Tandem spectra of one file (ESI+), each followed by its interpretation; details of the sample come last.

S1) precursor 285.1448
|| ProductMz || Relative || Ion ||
|| 197.0925 || 999 || C9H13N2O3+ loss of C4H8O2 ||
|| 241.0818 || 634 || C10H13N2O5+ loss of C3H8 ||
|| 285.1443 || 457 || C13H21N2O5+ (precursor) ||
|| 226.1310 || 217 || C11H18N2O3+• ||
|| 270.1204 || 207 || C12H18N2O5+• ||
|| 195.0767 || 101 ||  ||
|| 198.0945 || 100 ||  ||
|| 138.0556 || 87 || C7H8NO2+ loss of C6H13NO3 ||
|| 195.1130 || 83 || C10H15N2O2+ loss of C3H6O3 ||
|| 239.1022 || 76 || C11H15N2O4+ loss of C2H6O ||
|| 242.0839 || 68 ||  ||
|| 179.0809 || 68 || C9H11N2O2+ loss of C4H10O3 ||
|| 224.1154 || 60 ||  ||
|| 205.0601 || 52 ||  ||
|| 149.0708 || 51 ||  ||
|| 193.0978 || 47 ||  ||
|| 223.0707 || 46 ||  ||
|| 225.1224 || 44 ||  ||
|| 166.0498 || 44 ||  ||
|| 151.0863 || 43 ||  ||
|| 161.0725 || 39 ||  ||
|| 211.1072 || 33 ||  ||
What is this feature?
Formula C13H20N2O5, ion [M+H]+. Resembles Palythene (CC=CNC1=C(OC)C(=NCC(=O)O)CC(O)(CO)C1) but not peak for peak; possibly an isomer. Could also be CCC=NC1=C(OC)C(=NCC(=O)O)CC(O)(CO)C1. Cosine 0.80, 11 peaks. RT = 26 s

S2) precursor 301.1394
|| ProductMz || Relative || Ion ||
|| 213.0867 || 999 || C9H13N2O4+ loss of C4H8O2 ||
|| 301.1387 || 445 || C13H21N2O6+ (precursor) ||
|| 242.1254 || 307 || C11H18N2O4+• ||
|| 257.0771 || 248 || C10H13N2O6+ loss of C3H8 ||
|| 193.0975 || 226 || C10H13N2O2+ loss of C3H8O4 ||
|| 237.0859 || 186 || C11H13N2O4+ loss of C2H8O2 ||
|| 154.0490 || 132 || C7H8NO3+ loss of C6H13NO3 ||
|| 214.0887 || 106 ||  ||
|| 286.1147 || 88 ||  ||
|| 212.0543 || 63 || C9H10NO5+ loss of C4H11NO ||
|| 96.0441 || 63 || C5H6NO+ ||
|| 299.1596 || 62 ||  ||
|| 173.0374 || 59 ||  ||
|| 165.0653 || 57 || C8H9N2O2+ loss of C5H12O4 ||
|| 152.0710 || 57 || C8H10NO2+ loss of C5H11NO4 ||
|| 136.0429 || 52 ||  ||
|| 126.0547 || 49 || C6H8NO2+ loss of C7H13NO4 ||
|| 211.1061 || 48 ||  ||
|| 168.0650 || 48 || C8H10NO3+ loss of C5H11NO3 ||
|| 191.0825 || 47 || C10H11N2O2+ loss of C3H10O4 ||
|| 180.0634 || 47 ||  ||
|| 253.1216 || 47 ||  ||
Best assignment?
Likely formula C13H20N2O6 ([M+H]+, ion C13H21N2O6+). Likely class: Carboxylic acids and derivatives. (p = 0.93). RT = 28 s

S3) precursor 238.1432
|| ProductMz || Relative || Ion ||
|| 120.0812 || 999 || C8H10N+ loss of C5H10O3 ||
|| 138.0913 || 999 || C8H12NO+ loss of C5H8O2 ||
|| 238.1438 || 815 || C13H20NO3+ (precursor) ||
|| 101.0611 || 167 ||  ||
|| 179.0555 || 153 ||  ||
|| 195.1085 || 141 ||  ||
|| 121.0846 || 137 ||  ||
|| 137.1083 || 127 ||  ||
|| 236.1312 || 125 ||  ||
|| 178.0894 || 115 ||  ||
|| 151.0621 || 112 || C8H9NO2+• ||
|| 148.0735 || 109 ||  ||
|| 150.0875 || 108 ||  ||
|| 192.1084 || 108 ||  ||
|| 122.0606 || 107 || C7H8NO+ loss of C6H12O2 ||
|| 139.0913 || 107 ||  ||
|| 123.0654 || 105 ||  ||
|| 146.0610 || 104 ||  ||
|| 135.0956 || 96 ||  ||
|| 94.0274 || 91 ||  ||
|| 108.0463 || 87 ||  ||
|| 194.0871 || 84 ||  ||
Best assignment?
The ion is C13H20NO3+. (p = 0.96). RT = 33 s.
Ranked candidates: 3-tigloyloxy-6-(2'-hydroxy)-tropane, CC=C(C)C(=O)OC1CC2C(O)C(O)C(C1)N2C as [M+H-H2O]+ 0.14; 7-Angelylretronecine, CC=C(C)C(=O)OC1CCN2CC=C(CO)C12 as [M+H]+ 0.03; something else 0.83

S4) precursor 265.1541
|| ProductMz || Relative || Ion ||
|| 165.1024 || 999 || C9H13N2O+ loss of C5H8O2 ||
|| 265.1535 || 802 || C14H21N2O3+ (precursor) ||
|| 166.0866 || 274 || C9H12NO2+ loss of C5H9NO ||
|| 123.0926 || 144 ||  ||
|| 120.0811 || 94 || C8H10N+ loss of C6H11NO3 ||
|| 168.0642 || 90 ||  ||
|| 163.0885 || 86 ||  ||
|| 123.0556 || 81 || C6H7N2O+ loss of C8H14O2 ||
|| 263.1404 || 77 ||  ||
|| 219.1493 || 75 || C13H19N2O+ loss of CH2O2 ||
|| 133.0754 || 73 || C8H9N2+ loss of C6H12O3 ||
|| 147.0900 || 70 ||  ||
|| 167.0854 || 67 || C13H11+ loss of CH10N2O3 ||
|| 173.0827 || 62 ||  ||
|| 101.0614 || 62 ||  ||
|| 136.0805 || 62 ||  ||
|| 164.0902 || 57 ||  ||
|| 145.0757 || 54 || C9H9N2+ loss of C5H12O3 ||
|| 160.0793 || 51 ||  ||
|| 121.0851 || 50 || C5H13O3+ loss of C9H8N2 ||
|| 150.0904 || 50 || C9H12NO+ loss of C5H9NO2 ||
|| 217.0974 || 49 || C12H13N2O2+ loss of C2H8O ||
Which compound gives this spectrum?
Likely formula C14H20N2O3 ([M+H]+, ion C14H21N2O3+). (p = 0.73). RT = 39 s

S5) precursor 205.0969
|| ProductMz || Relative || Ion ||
|| 118.0655 || 999 || C8H8N+ (*c1c[nH]c2ccccc12) ||
|| 146.0599 || 987 || C9H8NO+ loss of C2H5NO ||
|| 144.0801 || 551 || C10H10N+ loss of CH3NO2 ||
|| 143.0727 || 539 || C10H9N+• ||
|| 115.0546 || 339 || C9H7+ loss of C2H6N2O2 ||
|| 132.0811 || 322 || C9H10N+ (*Cc1c[nH]c2ccccc12) ||
|| 142.0649 || 288 || C10H8N+ loss of CH5NO2 ||
|| 130.0652 || 220 || C9H8N+ indolylmethyl (quinolinium) ||
|| 188.0703 || 212 || C11H10NO2+ loss of NH3 ||
|| 117.0579 || 192 || C8H7N+• ||
|| 159.0921 || 185 || C10H11N2+ tryptophan immonium ||
|| 147.0625 || 173 ||  ||
|| 170.0596 || 168 || C11H8NO+ loss of H2O + NH3 ||
|| 119.0689 || 109 ||  ||
|| 116.0580 || 81 ||  ||
|| 144.0445 || 77 ||  ||
|| 162.0545 || 63 ||  ||
|| 145.0842 || 55 ||  ||
|| 103.0546 || 54 ||  ||
|| 128.0512 || 51 ||  ||
|| 91.0554 || 50 ||  ||
|| 155.0612 || 49 ||  ||
Which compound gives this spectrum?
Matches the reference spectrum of Tryptophan. Formula C11H12N2O2, ion [M+H]+, structure NC(Cc1c[nH]c2ccccc12)C(=O)O. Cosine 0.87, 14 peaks. RT = 54 s

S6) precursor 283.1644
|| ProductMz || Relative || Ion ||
|| 283.1642 || 999 || C14H23N2O4+ (precursor) ||
|| 183.1122 || 491 || C9H15N2O2+ loss of C5H8O2 ||
|| 165.0542 || 235 || C9H9O3+ loss of C5H14N2O ||
|| 101.0606 || 64 || C5H9O2+ loss of C9H14N2O2 ||
|| 184.1171 || 64 ||  ||
|| 165.1015 || 54 || C9H13N2O+ loss of C5H10O3 ||
|| 180.1005 || 37 ||  ||
|| 281.1483 || 35 ||  ||
|| 123.0425 || 32 ||  ||
|| 179.1173 || 32 || C10H15N2O+ loss of C4H8O3 ||
|| 182.0792 || 31 ||  ||
|| 166.0578 || 31 ||  ||
|| 137.0657 || 31 ||  ||
|| 118.0857 || 29 || C5H12NO2+ loss of C9H11NO2 ||
|| 137.1068 || 28 || C8H13N2+ loss of C6H10O4 ||
|| 197.1292 || 26 || C10H17N2O2+ loss of C4H6O2 ||
|| 176.1063 || 26 || C11H14NO+ loss of C3H9NO3 ||
|| 164.0712 || 25 || C9H10NO2+ loss of C5H13NO2 ||
|| 120.0810 || 25 || C8H10N+ loss of C6H13NO4 ||
|| 195.1169 || 25 ||  ||
|| 196.1138 || 22 ||  ||
|| 154.0867 || 22 || C8H12NO2+ loss of C6H11NO2 ||
What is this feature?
Likely formula C14H22N2O4 ([M+H]+, ion C14H23N2O4+). (p = 0.80). RT = 63 s

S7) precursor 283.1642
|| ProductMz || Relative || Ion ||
|| 283.1642 || 999 || C14H23N2O4+ (precursor) ||
|| 183.1120 || 528 || C9H15N2O2+ loss of C5H8O2 ||
|| 165.0549 || 273 || C9H9O3+ loss of C5H14N2O ||
|| 101.0601 || 75 || C5H9O2+ loss of C9H14N2O2 ||
|| 184.1160 || 70 ||  ||
|| 137.1098 || 51 ||  ||
|| 281.1494 || 49 ||  ||
|| 137.0634 || 43 ||  ||
|| 176.1084 || 37 ||  ||
|| 120.0813 || 36 || C8H10N+ loss of C6H13NO4 ||
|| 166.0562 || 31 ||  ||
|| 237.1584 || 31 || C13H21N2O2+ loss of CH2O2 ||
|| 209.1289 || 30 || C11H17N2O2+ loss of C3H6O2 ||
|| 130.0641 || 29 || C9H8N+ loss of C5H15NO4 ||
|| 265.1190 || 27 ||  ||
|| 175.0835 || 26 ||  ||
|| 265.1522 || 26 ||  ||
|| 165.1018 || 26 || C9H13N2O+ loss of C5H10O3 ||
|| 190.1218 || 25 || C12H16NO+ loss of C2H7NO3 ||
|| 164.0634 || 25 ||  ||
|| 152.0706 || 25 || C8H10NO2+ loss of C6H13NO2 ||
|| 100.0743 || 24 ||  ||
Annotation?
Likely formula C14H22N2O4 ([M+H]+, ion C14H23N2O4+). (p = 0.83). RT = 65 s

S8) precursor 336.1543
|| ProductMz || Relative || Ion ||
|| 276.1327 || 999 || C14H18N3O3+ loss of C2H4O2 ||
|| 258.1227 || 842 || C14H16N3O2+ loss of C2H6O3 ||
|| 246.1227 || 445 || C13H16N3O2+ loss of C3H6O3 ||
|| 259.1243 || 262 ||  ||
|| 202.1353 || 237 || C14H18O+• ||
|| 180.1028 || 219 || C10H14NO2+ loss of C6H8N2O3 ||
|| 318.1434 || 217 || C16H20N3O4+ loss of H2O ||
|| 228.1113 || 172 || C10H16N2O4+• ||
|| 230.1273 || 170 ||  ||
|| 300.1342 || 169 || C16H18N3O3+ loss of 2 H2O ||
|| 202.0999 || 167 || C13H14O2+• ||
|| 319.1473 || 166 ||  ||
|| 159.0764 || 160 || C6H11N2O3+ loss of C10H11NO2 ||
|| 290.1501 || 159 || C15H20N3O3+ loss of CH2O2 ||
|| 120.0813 || 158 || C8H10N+ ||
|| 336.1519 || 155 || C16H22N3O5+ (precursor) ||
|| 191.0810 || 151 || C10H11N2O2+ loss of C6H11NO3 ||
|| 112.0862 || 147 || C5H10N3+ ||
|| 288.1322 || 145 ||  ||
|| 134.0626 || 144 ||  ||
|| 277.1380 || 144 ||  ||
|| 334.1661 || 144 ||  ||
What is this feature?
Likely formula C16H21N3O5 ([M+H]+, ion C16H22N3O5+). (p = 0.81). RT = 69 s

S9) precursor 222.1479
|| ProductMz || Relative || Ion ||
|| 122.0961 || 999 || C8H12N+ loss of C5H8O2 ||
|| 222.1480 || 592 || C13H20NO2+ (precursor) ||
|| 107.0736 || 331 || C7H9N+• ||
|| 123.1010 || 88 ||  ||
|| 179.0026 || 67 ||  ||
|| 120.0816 || 64 || C8H10N+ loss of C5H10O2 ||
|| 126.0532 || 60 ||  ||
|| 163.1183 || 59 ||  ||
|| 207.1131 || 59 ||  ||
|| 146.0603 || 58 ||  ||
|| 101.0589 || 57 || C5H9O2+ loss of C8H11N ||
|| 108.0584 || 57 ||  ||
|| 148.0448 || 57 ||  ||
|| 134.0950 || 55 ||  ||
|| 106.0684 || 54 ||  ||
|| 179.0354 || 54 ||  ||
|| 160.9881 || 53 ||  ||
|| 176.0688 || 52 ||  ||
|| 117.0578 || 52 ||  ||
|| 149.0546 || 52 ||  ||
|| 220.1273 || 52 ||  ||
|| 160.0784 || 50 ||  ||
What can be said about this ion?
The ion is C13H20NO2+. (p = 0.99). RT = 79 s

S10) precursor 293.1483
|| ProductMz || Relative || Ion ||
|| 147.0435 || 999 || C9H7O2+ loss of C6H14N2O2 ||
|| 119.0490 || 250 || C8H7O+ loss of C7H14N2O3 ||
|| 136.0754 || 148 || C8H10NO+ loss of C7H11NO3 ||
|| 148.0470 || 128 ||  ||
|| 130.0842 || 63 ||  ||
|| 260.1014 || 62 ||  ||
|| 188.0693 || 49 ||  ||
|| 147.1117 || 45 ||  ||
|| 191.0835 || 41 ||  ||
|| 293.1474 || 41 || C15H21N2O4+ (precursor) ||
|| 120.0530 || 40 ||  ||
|| 275.1348 || 36 ||  ||
|| 161.1096 || 35 ||  ||
|| 189.0664 || 35 ||  ||
|| 146.0603 || 34 ||  ||
|| 219.1485 || 33 ||  ||
|| 247.1409 || 32 ||  ||
|| 110.0734 || 31 ||  ||
|| 163.1000 || 31 ||  ||
|| 129.1044 || 30 ||  ||
|| 146.0956 || 30 ||  ||
|| 201.0722 || 29 ||  ||
Annotation?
Likely formula C15H20N2O4 ([M+H]+, ion C15H21N2O4+). (p = 0.97). RT = 89 s.
Ranked candidates for C15H20N2O4 [M+H]+: NCCCCC(NC(=O)C=Cc1ccc(O)cc1)C(=O)O (in silico) 0.11; NC(CCCCNC(=O)C=Cc1ccc(O)cc1)C(=O)O (in silico) 0.03; something else 0.86

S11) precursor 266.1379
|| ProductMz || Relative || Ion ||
|| 180.1008 || 999 || C10H14NO2+ loss of C4H6O2 ||
|| 120.0812 || 920 || C8H10N+ loss of C6H10O4 ||
|| 148.0756 || 418 || C9H10NO+ loss of C5H10O3 ||
|| 266.1410 || 309 || C14H20NO4+ (precursor) ||
|| 103.0541 || 203 || C8H7+ loss of C6H13NO4 ||
|| 166.0864 || 180 || C9H12NO2+ loss of C5H8O2 ||
|| 121.0870 || 140 ||  ||
|| 221.1297 || 136 ||  ||
|| 264.1584 || 134 ||  ||
|| 176.1073 || 129 || C11H14NO+ loss of C3H6O3 ||
|| 165.0995 || 105 ||  ||
|| 220.1321 || 104 || C13H18NO2+ loss of CH2O2 ||
|| 109.0740 || 84 ||  ||
|| 125.0670 || 76 ||  ||
|| 149.1028 || 68 ||  ||
|| 124.0772 || 67 ||  ||
|| 157.0835 || 66 ||  ||
|| 129.1035 || 65 ||  ||
|| 130.0617 || 64 ||  ||
|| 181.1028 || 62 ||  ||
|| 247.1416 || 62 ||  ||
|| 152.0695 || 61 ||  ||
Identity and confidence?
The ion is C14H20NO4+. Likely class: Carboxylic acids and derivatives. (p = 0.95). RT = 92 s

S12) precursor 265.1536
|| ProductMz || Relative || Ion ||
|| 120.0808 || 999 || C8H10N+ loss of C6H11NO3 ||
|| 180.1019 || 286 || C10H14NO2+ loss of C4H7NO ||
|| 103.0540 || 208 || C8H7+ loss of C6H14N2O3 ||
|| 148.0746 || 159 ||  ||
|| 221.1270 || 72 ||  ||
|| 121.0843 || 62 ||  ||
|| 265.1504 || 46 ||  ||
|| 177.0551 || 44 || C10H9O3+ loss of C4H12N2 ||
|| 181.1056 || 41 ||  ||
|| 166.0841 || 40 ||  ||
|| 204.0623 || 35 ||  ||
|| 104.0548 || 32 ||  ||
|| 176.0683 || 24 ||  ||
|| 107.0478 || 24 ||  ||
|| 172.1100 || 24 ||  ||
|| 150.0567 || 23 ||  ||
|| 164.1036 || 23 ||  ||
|| 146.0617 || 22 ||  ||
|| 169.0804 || 22 ||  ||
|| 149.0801 || 22 ||  ||
|| 165.1047 || 21 ||  ||
|| 167.0792 || 21 ||  ||
What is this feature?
Likely formula C14H20N2O3 ([M+H]+, ion C14H21N2O3+). Likely class: Carboxylic acids and derivatives. (p = 0.97). RT = 100 s

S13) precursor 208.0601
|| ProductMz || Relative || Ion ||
|| 162.0549 || 999 || C9H8NO2+ loss of CH2O2 ||
|| 144.0446 || 471 || C9H6NO+ loss of CH2O2 + H2O ||
|| 116.0498 || 320 || C8H6N+ loss of C2H4O4 ||
|| 134.0600 || 209 || C8H8NO+ loss of C2H2O3 ||
|| 163.0577 || 116 ||  ||
|| 148.0398 || 93 || C8H6NO2+ loss of C2H4O2 ||
|| 163.1207 || 77 ||  ||
|| 145.0467 || 30 ||  ||
|| 92.0495 || 30 ||  ||
|| 109.0751 || 27 ||  ||
|| 117.0540 || 26 ||  ||
|| 149.1031 || 25 ||  ||
|| 107.0491 || 21 ||  ||
|| 93.0574 || 20 ||  ||
|| 106.0639 || 20 ||  ||
|| 135.0633 || 18 ||  ||
|| 148.1020 || 18 ||  ||
|| 164.0608 || 16 ||  ||
|| 147.0903 || 15 ||  ||
|| 120.0661 || 12 ||  ||
|| 121.0762 || 12 ||  ||
|| 122.0822 || 11 ||  ||
What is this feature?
Likely formula C10H9NO4 ([M+H]+, ion C10H10NO4+). (p = 0.99). RT = 106 s.
Ranked candidates for C10H9NO4 [M+H]+: 2-(7-hydroxy-2-oxo-1,3-dihydroindol-3-yl)acetic acid, O=C(O)CC1C(=O)Nc2c(O)cccc21 0.14; 2-(6-hydroxy-2-oxo-1,3-dihydroindol-3-yl)acetic acid, O=C(O)CC1C(=O)Nc2cc(O)ccc21 0.05; 2-(5-hydroxy-2-oxo-1,3-dihydroindol-3-yl)acetic acid, O=C(O)CC1C(=O)Nc2ccc(O)cc21 (in silico) 0.03; something else 0.78

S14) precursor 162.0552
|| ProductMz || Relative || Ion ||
|| 144.0446 || 999 || C9H6NO+ loss of H2O ||
|| 116.0497 || 944 || C8H6N+ loss of CH2O2 ||
|| 162.0544 || 528 || C9H8NO2+ (precursor) ||
|| 144.0826 || 265 ||  ||
|| 134.0584 || 177 ||  ||
|| 143.0709 || 169 ||  ||
|| 117.0555 || 164 ||  ||
|| 89.0391 || 163 || C7H5+ loss of C2H3NO2 ||
|| 107.0537 || 159 ||  ||
|| 148.0431 || 116 ||  ||
|| 115.0539 || 105 ||  ||
|| 126.0332 || 105 ||  ||
|| 145.0475 || 100 ||  ||
|| 116.0251 || 97 ||  ||
|| 110.0961 || 80 ||  ||
|| 92.0488 || 77 || C6H6N+ loss of C3H2O2 ||
|| 105.0619 || 76 ||  ||
|| 146.0806 || 72 ||  ||
|| 90.0417 || 71 ||  ||
|| 95.0089 || 68 ||  ||
|| 110.0147 || 68 ||  ||
|| 114.0166 || 64 ||  ||
Annotation?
Likely formula C9H7NO2 ([M+H]+, ion C9H8NO2+). (p = 0.90). RT = 114 s.
Ranked candidates for C9H7NO2 [M+H]+: 2,8-Quinolinediol, O=c1ccc2cccc(O)c2[nH]1 0.11; quinoline-2,6-diol, Oc1ccc2nc(O)ccc2c1 0.04; something else 0.85

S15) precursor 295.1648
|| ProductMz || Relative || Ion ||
|| 295.1636 || 999 || C15H23N2O4+ (precursor) ||
|| 195.1120 || 827 || C10H15N2O2+ loss of C5H8O2 ||
|| 133.0760 || 211 || C8H9N2+ loss of C7H14O4 ||
|| 136.0761 || 207 || C8H10NO+ loss of C7H13NO3 ||
|| 177.1020 || 91 || C10H13N2O+ loss of C5H10O3 ||
|| 196.1145 || 75 ||  ||
|| 147.0437 || 72 || C9H7O2+ loss of C6H16N2O2 ||
|| 119.0503 || 58 ||  ||
|| 95.0623 || 57 ||  ||
|| 293.1489 || 48 ||  ||
|| 152.9995 || 47 ||  ||
|| 149.1068 || 42 || C9H13N2+ loss of C6H10O4 ||
|| 101.0604 || 41 || C5H9O2+ loss of C10H14N2O2 ||
|| 251.1382 || 40 || C13H19N2O3+ loss of C2H4O ||
|| 178.0978 || 36 ||  ||
|| 151.0841 || 35 ||  ||
|| 121.0775 || 34 ||  ||
|| 132.0708 || 28 ||  ||
|| 137.0783 || 28 ||  ||
|| 151.1225 || 28 ||  ||
|| 207.1121 || 27 ||  ||
|| 180.1029 || 27 ||  ||
What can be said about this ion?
The ion is C15H23N2O4+. (p = 0.99). RT = 119 s

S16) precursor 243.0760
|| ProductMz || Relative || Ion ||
|| 197.0697 || 999 || C12H9N2O+ loss of CH2O2 ||
|| 215.0808 || 496 || C12H11N2O2+ loss of CO ||
|| 170.0607 || 193 || C11H8NO+ loss of C2H3NO2 ||
|| 198.0735 || 116 ||  ||
|| 169.0744 || 98 ||  ||
|| 216.0832 || 95 ||  ||
|| 179.0606 || 88 || C12H7N2+ loss of CH2O2 + H2O ||
|| 225.0632 || 59 ||  ||
|| 142.0627 || 47 ||  ||
|| 171.0642 || 36 ||  ||
|| 152.0488 || 27 ||  ||
|| 196.0638 || 27 ||  ||
|| 115.0550 || 23 ||  ||
|| 243.0758 || 21 || C13H11N2O3+ (precursor) ||
|| 166.0880 || 20 ||  ||
|| 180.0568 || 19 ||  ||
|| 199.0763 || 17 ||  ||
|| 201.1832 || 17 ||  ||
|| 196.0951 || 16 ||  ||
|| 202.0809 || 15 ||  ||
|| 168.0674 || 15 ||  ||
|| 117.0701 || 15 ||  ||
What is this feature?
Likely formula C13H10N2O3 ([M+H]+, ion C13H11N2O3+). (p = 0.99). RT = 129 s.
Ranked candidates for C13H10N2O3 [M+H]+: Cc1nc(C(=O)O)cc2c1[nH]c1ccc(O)cc12 (in silico) 0.08; 5-(6-hydroxy-1H-indol-3-yl)-1H-pyrrole-2-carboxylic acid, O=C(O)c1ccc(-c2c[nH]c3cc(O)ccc23)[nH]1 0.04; Cc1nc(C(=O)O)cc2c1[nH]c1cc(O)ccc12 (in silico) 0.03; 5-(4-hydroxy-1H-indol-3-yl)-1H-pyrrole-2-carboxylic acid, O=C(O)c1ccc(-c2c[nH]c3cccc(O)c23)[nH]1 0.03; something else 0.82

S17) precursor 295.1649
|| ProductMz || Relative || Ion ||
|| 295.1647 || 999 || C15H23N2O4+ (precursor) ||
|| 195.1125 || 872 || C10H15N2O2+ loss of C5H8O2 ||
|| 133.0761 || 231 || C8H9N2+ loss of C7H14O4 ||
|| 196.1158 || 92 ||  ||
|| 177.1015 || 85 || C10H13N2O+ loss of C5H10O3 ||
|| 136.0752 || 58 || C8H10NO+ loss of C7H13NO3 ||
|| 101.0594 || 53 || C5H9O2+ loss of C10H14N2O2 ||
|| 121.0769 || 50 || C7H9N2+ loss of C8H14O4 ||
|| 95.0620 || 41 ||  ||
|| 197.1247 || 34 ||  ||
|| 132.0683 || 24 ||  ||
|| 107.0589 || 23 ||  ||
|| 277.1547 || 21 ||  ||
|| 134.0789 || 19 ||  ||
|| 135.0897 || 19 ||  ||
|| 119.0484 || 17 ||  ||
|| 162.0394 || 16 ||  ||
|| 149.1090 || 16 ||  ||
|| 97.0749 || 16 ||  ||
|| 147.0435 || 15 ||  ||
|| 178.1050 || 14 ||  ||
|| 249.1575 || 14 ||  ||
What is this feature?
The ion is C15H23N2O4+. (p = 0.99). RT = 130 s

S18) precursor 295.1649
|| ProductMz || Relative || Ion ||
|| 295.1638 || 999 || C15H23N2O4+ (precursor) ||
|| 195.1124 || 929 || C10H15N2O2+ loss of C5H8O2 ||
|| 133.0759 || 203 || C8H9N2+ loss of C7H14O4 ||
|| 177.1020 || 83 || C10H13N2O+ loss of C5H10O3 ||
|| 196.1144 || 69 ||  ||
|| 197.1270 || 55 ||  ||
|| 95.0607 || 48 || C5H7N2+ ||
|| 136.0735 || 45 ||  ||
|| 121.0764 || 43 || C7H9N2+ loss of C8H14O4 ||
|| 101.0606 || 35 ||  ||
|| 132.0686 || 29 ||  ||
|| 119.0501 || 24 ||  ||
|| 249.1577 || 23 ||  ||
|| 134.0788 || 22 ||  ||
|| 149.1091 || 21 ||  ||
|| 209.1247 || 18 ||  ||
|| 293.1427 || 13 ||  ||
|| 178.1066 || 12 ||  ||
|| 118.0688 || 11 ||  ||
|| 147.0476 || 11 ||  ||
|| 98.0581 || 10 ||  ||
|| 120.0784 || 10 ||  ||
Annotation?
The ion is C15H23N2O4+. (p = 0.99). RT = 132 s

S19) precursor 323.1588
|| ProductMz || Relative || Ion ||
|| 177.0544 || 999 || C10H9O3+ loss of C6H14N2O2 ||
|| 145.0280 || 747 || C9H5O2+ loss of C7H18N2O3 ||
|| 207.1135 || 282 || C11H15N2O2+ loss of C5H8O3 ||
|| 117.0334 || 258 || C8H5O+ ||
|| 178.0558 || 173 ||  ||
|| 149.0597 || 141 || C9H9O2+ loss of C7H14N2O3 ||
|| 146.0318 || 120 ||  ||
|| 209.0813 || 92 || C11H13O4+ loss of C5H10N2O ||
|| 276.1311 || 83 ||  ||
|| 120.0790 || 72 ||  ||
|| 225.1198 || 58 ||  ||
|| 150.0613 || 57 ||  ||
|| 161.1083 || 55 ||  ||
|| 321.1472 || 53 ||  ||
|| 277.1323 || 52 ||  ||
|| 136.0773 || 52 ||  ||
|| 189.1029 || 51 || C11H13N2O+ loss of C5H10O4 ||
|| 150.0911 || 50 || C9H12NO+ loss of C7H11NO4 ||
|| 179.1183 || 50 || C10H15N2O+ loss of C6H8O4 ||
|| 323.1570 || 47 || C16H23N2O5+ (precursor) ||
|| 147.0931 || 45 ||  ||
|| 165.1042 || 45 ||  ||
Best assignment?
Likely formula C16H22N2O5 ([M+H]+, ion C16H23N2O5+). (p = 0.91). RT = 135 s

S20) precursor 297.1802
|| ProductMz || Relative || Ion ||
|| 297.1796 || 999 || C15H25N2O4+ (precursor) ||
|| 197.1276 || 470 || C10H17N2O2+ loss of C5H8O2 ||
|| 195.1123 || 273 || C10H15N2O2+ loss of C5H10O2 ||
|| 295.1639 || 261 ||  ||
|| 97.0763 || 178 || C5H9N2+ ||
|| 198.1314 || 115 ||  ||
|| 101.0588 || 66 || C5H9O2+ loss of C10H16N2O2 ||
|| 136.0762 || 65 || C8H10NO+ loss of C7H15NO3 ||
|| 179.1162 || 61 ||  ||
|| 199.0857 || 53 || C12H11N2O+ loss of C3H14O3 ||
|| 279.1659 || 50 ||  ||
|| 196.1108 || 49 ||  ||
|| 135.0939 || 42 ||  ||
|| 180.1026 || 41 || C10H14NO2+ loss of C5H11NO2 ||
|| 95.0605 || 35 || C5H7N2+ ||
|| 281.1437 || 35 ||  ||
|| 165.0550 || 35 || C9H9O3+ loss of C6H16N2O ||
|| 150.0898 || 34 ||  ||
|| 200.0922 || 33 || C9H14NO4+ loss of C6H11N ||
|| 182.0810 || 33 || C9H12NO3+ loss of C6H13NO ||
|| 205.1667 || 32 ||  ||
|| 133.0766 || 31 || C8H9N2+ loss of C7H16O4 ||
What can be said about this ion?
Best ion formula, uncertain: C15H25N2O4+. (p = 0.80). RT = 140 s

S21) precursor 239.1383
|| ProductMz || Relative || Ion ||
|| 175.1224 || 999 || C11H15N2+ loss of CH2O2 + H2O ||
|| 221.1273 || 615 || C12H17N2O2+ loss of H2O ||
|| 107.0607 || 402 || C6H7N2+ loss of C6H12O3 ||
|| 176.1272 || 148 ||  ||
|| 222.1303 || 128 ||  ||
|| 119.0598 || 108 || C7H7N2+ loss of C5H12O3 ||
|| 147.0901 || 84 ||  ||
|| 133.0762 || 61 || C8H9N2+ loss of C4H10O3 ||
|| 108.0633 || 34 ||  ||
|| 239.1393 || 31 || C12H19N2O3+ (precursor) ||
|| 132.0824 || 30 ||  ||
|| 160.1034 || 28 ||  ||
|| 130.0645 || 27 ||  ||
|| 148.0949 || 26 ||  ||
|| 161.1022 || 26 ||  ||
|| 146.0611 || 24 ||  ||
|| 146.0838 || 22 ||  ||
|| 139.0887 || 22 ||  ||
|| 153.0489 || 22 ||  ||
|| 237.1598 || 22 ||  ||
|| 106.0670 || 21 ||  ||
|| 152.0715 || 20 ||  ||
Identity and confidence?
The ion is C12H19N2O3+. (p = 1.00). RT = 142 s

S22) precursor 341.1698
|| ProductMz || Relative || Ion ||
|| 341.1694 || 999 || C16H25N2O6+ (precursor) ||
|| 205.0962 || 373 || C11H13N2O2+ loss of C5H12O4 ||
|| 241.1173 || 243 || C11H17N2O4+ loss of C5H8O2 ||
|| 187.0860 || 144 || C11H11N2O+ loss of C5H14O5 ||
|| 161.0707 || 86 || C9H9N2O+ loss of C7H16O5 ||
|| 123.0562 || 59 || C6H7N2O+ ||
|| 101.0585 || 45 ||  ||
|| 323.1568 || 45 ||  ||
|| 177.1011 || 43 || C10H13N2O+ loss of C6H12O5 ||
|| 206.1003 || 39 ||  ||
|| 149.0702 || 38 || C8H9N2O+ loss of C8H16O5 ||
|| 339.1544 || 37 ||  ||
|| 297.1793 || 31 || C15H25N2O4+ loss of CO2 ||
|| 223.1065 || 30 || C11H15N2O3+ loss of C5H10O3 ||
|| 195.1132 || 29 || C10H15N2O2+ loss of C6H10O4 ||
|| 242.1184 || 28 ||  ||
|| 255.0669 || 23 ||  ||
|| 188.0890 || 22 ||  ||
|| 224.1078 || 18 || C15H14NO+ loss of CH11NO5 ||
|| 277.1555 || 18 || C15H21N2O3+ loss of CH2O2 + H2O ||
|| 200.1049 || 17 ||  ||
|| 181.0810 || 16 || C5H13N2O5+ loss of C11H12O ||
Identity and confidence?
Likely formula C16H24N2O6 ([M+H]+, ion C16H25N2O6+). (p = 0.87). RT = 153 s

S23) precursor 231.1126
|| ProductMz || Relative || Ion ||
|| 158.0964 || 999 || C11H12N+ loss of C2H3NO2 ||
|| 143.0731 || 591 || C10H9N+• ||
|| 168.0807 || 337 || C12H10N+ loss of CH5NO2 ||
|| 130.0650 || 215 || C9H8N+ indolylmethyl (quinolinium) ||
|| 157.0880 || 150 || C11H11N+• ||
|| 144.0794 || 144 ||  ||
|| 154.0646 || 134 || C11H8N+ loss of C2H7NO2 ||
|| 159.0990 || 124 ||  ||
|| 146.0603 || 108 || C9H8NO+ loss of C4H7NO ||
|| 156.0803 || 108 || C11H10N+ loss of C2H5NO2 ||
|| 167.0723 || 82 ||  ||
|| 169.0847 || 78 ||  ||
|| 118.0655 || 61 || C8H8N+ loss of C5H7NO2 ||
|| 188.0704 || 53 || C11H10NO2+ loss of C2H5N ||
|| 214.0850 || 48 || C13H12NO2+ loss of NH3 ||
|| 170.0947 || 42 ||  ||
|| 115.0550 || 40 ||  ||
|| 155.0708 || 38 ||  ||
|| 141.0699 || 34 ||  ||
|| 117.0573 || 33 ||  ||
|| 142.0663 || 30 ||  ||
|| 172.0754 || 30 ||  ||
What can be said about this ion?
Level 2: Tetrahydroharman-3-carboxylic acid | C13H14N2O2 | [M+H]+ | CC1NC(C(=O)O)Cc2c1[nH]c1ccccc21. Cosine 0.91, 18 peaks. RT = 154 s

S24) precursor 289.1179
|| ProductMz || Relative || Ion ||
|| 170.0960 || 999 || C12H12N+ loss of C3H5NO4 ||
|| 216.0996 || 363 ||  ||
|| 180.0800 || 330 || C13H10N+ loss of C2H7NO4 ||
|| 139.0383 || 260 || C7H7O3+ loss of C8H10N2O ||
|| 168.0799 || 242 || C12H10N+ loss of C3H7NO4 ||
|| 129.0999 || 209 ||  ||
|| 156.0813 || 199 || C11H10N+ loss of C4H7NO4 ||
|| 123.0448 || 194 || C7H7O2+ loss of C8H10N2O2 ||
|| 171.0999 || 169 ||  ||
|| 210.0913 || 153 || C14H12NO+ loss of CH5NO3 ||
|| 146.0610 || 141 ||  ||
|| 182.0943 || 133 || C10H14O3+• ||
|| 272.0945 || 129 ||  ||
|| 188.0719 || 128 ||  ||
|| 212.0700 || 123 || C13H10NO2+ loss of C2H7NO2 ||
|| 167.0729 || 111 || C12H9N+• ||
|| 130.0662 || 109 ||  ||
|| 155.0733 || 109 || C11H9N+• ||
|| 161.0623 || 109 ||  ||
|| 208.0769 || 107 ||  ||
|| 119.0514 || 98 ||  ||
|| 198.0905 || 90 || C13H12NO+ loss of C2H5NO3 ||
Identity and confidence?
Likely formula C15H16N2O4 ([M+H]+, ion C15H17N2O4+). (p = 0.94). RT = 163 s.
Ranked candidates for C15H16N2O4 [M+H]+: O=C(O)CCC1NC(C(=O)O)Cc2c1[nH]c1ccccc21 0.49; O=C(O)CCC1(C(=O)O)NCCc2c1[nH]c1ccccc21 0.09; something else 0.42

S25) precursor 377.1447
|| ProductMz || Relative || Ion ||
|| 243.0872 || 999 ||  ||
|| 377.1448 || 313 || C17H21N4O6+ (precursor) ||
|| 172.0861 || 186 || C10H10N3+ ||
|| 244.0889 || 164 ||  ||
|| 216.0774 || 95 || C11H10N3O2+ loss of C6H11NO4 ||
|| 198.0648 || 67 ||  ||
|| 136.0757 || 66 || C8H10NO+ ||
|| 200.0828 || 49 ||  ||
|| 359.1370 || 48 || C17H19N4O5+ loss of H2O ||
|| 319.1329 || 43 ||  ||
|| 173.0903 || 40 ||  ||
|| 201.1212 || 34 ||  ||
|| 375.1807 || 31 ||  ||
|| 217.0788 || 31 ||  ||
|| 233.1269 || 28 ||  ||
|| 214.1001 || 28 ||  ||
|| 146.0934 || 26 ||  ||
|| 141.1018 || 24 ||  ||
|| 276.1353 || 24 ||  ||
|| 120.0805 || 24 ||  ||
|| 249.1190 || 24 ||  ||
|| 226.0647 || 23 ||  ||
Best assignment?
C17H20N4O6, seen as [M+H]+; assigned to Riboflavin, Cc1cc2nc3c(=O)[nH]c(=O)nc-3n(CC(O)C(O)C(O)CO)c2cc1C. Likely class: Pteridines and derivatives. (p = 0.91). RT = 168 s.
Ranked candidates for C17H20N4O6 [M+H]+: Riboflavin, Cc1cc2nc3c(=O)[nH]c(=O)nc-3n(CC(O)C(O)C(O)CO)c2cc1C 0.91; something else 0.09

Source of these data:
Organism: Homo sapiens
Acquired on: maXis
Preparation in this study: 2013 protocol into aqueous and organic fractions; UPLC-QTOF MS on a maXis instrument.
This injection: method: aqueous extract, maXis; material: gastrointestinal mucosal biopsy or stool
Project: Human dataset
